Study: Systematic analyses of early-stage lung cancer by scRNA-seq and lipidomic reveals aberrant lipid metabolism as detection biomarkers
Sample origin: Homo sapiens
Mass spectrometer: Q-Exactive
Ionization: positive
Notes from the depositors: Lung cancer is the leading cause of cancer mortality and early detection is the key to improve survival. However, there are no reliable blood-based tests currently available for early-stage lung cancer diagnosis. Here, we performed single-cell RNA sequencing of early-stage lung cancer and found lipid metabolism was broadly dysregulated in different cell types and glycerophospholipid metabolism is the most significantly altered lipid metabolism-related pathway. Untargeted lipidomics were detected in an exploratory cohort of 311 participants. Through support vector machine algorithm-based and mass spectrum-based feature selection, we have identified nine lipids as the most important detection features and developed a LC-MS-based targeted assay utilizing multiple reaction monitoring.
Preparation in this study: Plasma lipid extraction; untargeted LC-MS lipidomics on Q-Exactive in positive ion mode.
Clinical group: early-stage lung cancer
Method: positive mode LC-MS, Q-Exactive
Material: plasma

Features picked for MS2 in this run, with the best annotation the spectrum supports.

{"id": 1, "precursor_charge": "1+", "rt_sec": 108, "pepmass": 354.2853, "peaks": [[59.0500, 0.209, "C3H7O+"], [87.0447, 0.119, "C4H7O2+"], [101.0967, 0.033], [103.0759, 1.000, "C5H11O2+"], [104.0793, 0.030], [119.0707, 0.033], [163.1331, 0.032], [175.1332, 0.065, "C9H19O3+"]]}
Interpretation: Ion C17H40NO6+, likely [M+NH4]+ of C17H36O6; structure open. Class: Organooxygen compounds. (p = 0.95).
Possible structures for C17H36O6 [M+NH4]+ (probability): CCCCOCCOCCOCOCCOCCOCCCC, p=0.42 | other, p=0.58

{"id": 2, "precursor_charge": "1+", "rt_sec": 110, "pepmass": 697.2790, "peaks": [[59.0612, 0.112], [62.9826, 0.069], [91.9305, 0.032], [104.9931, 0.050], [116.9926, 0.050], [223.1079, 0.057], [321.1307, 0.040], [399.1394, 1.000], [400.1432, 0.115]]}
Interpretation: Unassigned.

{"id": 3, "precursor_charge": "1+", "rt_sec": 112, "pepmass": 224.1273, "peaks": [[57.0343, 0.053, "C3H5O+"], [58.0660, 0.130, "C3H8N+"], [60.0816, 0.082, "C3H10N+"], [61.0292, 0.077, "C2H5O2+"], [69.0343, 0.597, "C4H5O+"], [71.0499, 0.047, "C4H7O+"], [73.0291, 0.049, "C3H5O2+"], [79.0549, 0.130, "C6H7+"], [81.0343, 0.059, "C5H5O+"], [83.0499, 0.265, "C5H7O+"], [85.0291, 0.254, "C4H5O2+"], [87.0448, 0.061, "C4H7O2+"], [91.0395, 0.043, "C3H7O3+"], [91.0547, 0.085, "C7H7+"], [93.0705, 0.478, "C7H9+"], [99.0447, 0.063, "C5H7O2+"], [102.1282, 0.080], [103.0396, 0.096, "C4H7O3+"], [111.0445, 0.263, "C6H7O2+"], [119.0494, 0.037, "C8H7O+"], [121.0652, 0.238, "C8H9O+"], [129.0549, 0.455, "C6H9O3+"], [147.0654, 0.201], [149.0236, 0.053], [164.0706, 0.038, "C9H10NO2+"], [165.0548, 0.502, "C9H9O3+"], [165.0760, 0.221], [224.1283, 1.000, "precursor"]]}
Interpretation: Ion formula C12H18NO3+; adduct and structure open. (p = 0.99)

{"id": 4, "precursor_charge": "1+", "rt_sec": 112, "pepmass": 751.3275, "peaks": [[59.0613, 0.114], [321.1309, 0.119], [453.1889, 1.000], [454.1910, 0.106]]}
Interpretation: No annotation.

{"id": 5, "precursor_charge": "1+", "rt_sec": 114, "pepmass": 511.4719, "peaks": [[57.0708, 0.838, "C4H9+"], [59.0612, 0.438], [71.0863, 1.000, "C5H11+"], [83.0499, 0.131, "C5H7O+"], [83.0864, 0.033], [85.1018, 0.717, "C6H13+"], [88.1128, 0.093], [89.0602, 0.041], [91.9309, 0.083], [99.1175, 0.074, "C7H15+"], [101.0603, 0.421, "C5H9O2+"], [102.1284, 0.073], [111.0445, 0.335, "C6H7O2+"], [113.1331, 0.082, "C8H17+"], [127.1482, 0.033], [129.0549, 0.497, "C6H9O3+"], [147.0655, 0.312, "C6H11O4+"], [165.0318, 0.033], [175.0157, 0.070], [184.0734, 0.163], [311.2584, 0.282, "C19H35O3+"], [329.2676, 0.090, "C19H37O4+"], [331.1307, 0.106], [395.1010, 0.090], [451.1661, 0.198], [452.1684, 0.035]]}
Interpretation: Ion formula C32H63O4+; adduct and structure open. (p = 0.99)

{"id": 6, "precursor_charge": "1+", "rt_sec": 116, "pepmass": 528.4987, "peaks": [[55.0552, 0.040, "C4H7+"], [57.0708, 0.796, "C4H9+"], [59.0613, 0.545], [71.0863, 1.000, "C5H11+"], [83.0499, 0.055, "C5H7O+"], [85.0293, 0.031], [85.1019, 0.722, "C6H13+"], [88.1128, 0.166], [91.9285, 0.033], [91.9336, 0.062], [99.1175, 0.134, "C7H15+"], [101.0603, 0.440, "C5H9O2+"], [102.1283, 0.031], [111.0446, 0.347, "C6H7O2+"], [113.1331, 0.041, "C8H17+"], [127.1489, 0.041, "C9H19+"], [129.0549, 0.439, "C6H9O3+"], [147.0654, 0.401, "C6H11O4+"], [311.2589, 0.508], [312.2619, 0.051], [329.2676, 0.201, "C19H37O4+"], [511.4738, 0.271, "C32H63O4+"]]}
Interpretation: Ion formula C32H66NO4+; adduct and structure open. Class: Fatty Acyls. (p = 0.95)

{"id": 7, "precursor_charge": "1+", "rt_sec": 117, "pepmass": 354.2849, "peaks": [[59.0500, 0.210, "C3H7O+"], [87.0448, 0.113, "C4H7O2+"], [101.0967, 0.035], [103.0759, 1.000, "C5H11O2+"], [119.0707, 0.035], [163.1330, 0.031], [175.1330, 0.065, "C9H19O3+"]]}
Interpretation: Ion C17H40NO6+, likely [M+NH4]+ of C17H36O6; structure open. (p = 0.95).
Possible structures for C17H36O6 [M+NH4]+ (probability): CCCCOCCOCCOCOCCOCCOCCCC, p=0.42 | other, p=0.58

{"id": 8, "precursor_charge": "1+", "rt_sec": 119, "pepmass": 568.3615, "peaks": [[59.0613, 0.119], [60.0817, 0.069, "C3H10N+"], [86.0972, 0.213, "C5H12N+"], [88.1128, 0.079, "C5H14N+"], [104.1076, 0.635, "C5H14NO+"], [125.0003, 0.084, "C2H6O4P+"], [184.0736, 1.000, "C5H15NO4P+"], [185.0779, 0.033], [518.3262, 0.210, "C26H49NO7P+"], [536.3326, 0.143, "C26H51NO8P+"], [550.3541, 0.148, "C27H53NO8P+"]]}
Interpretation: Ion C27H55NO9P+, likely [M+H]+ of C27H54NO9P; structure open. (p = 0.99).
Possible structures for C27H54NO9P [M+H]+ (probability): COC(=O)CCCCCCCCCCCCCCCCC(=O)OCC(O)COP(=O)([O-])OCC[N+](C)(C)C (in silico), p=0.14 | other, p=0.86
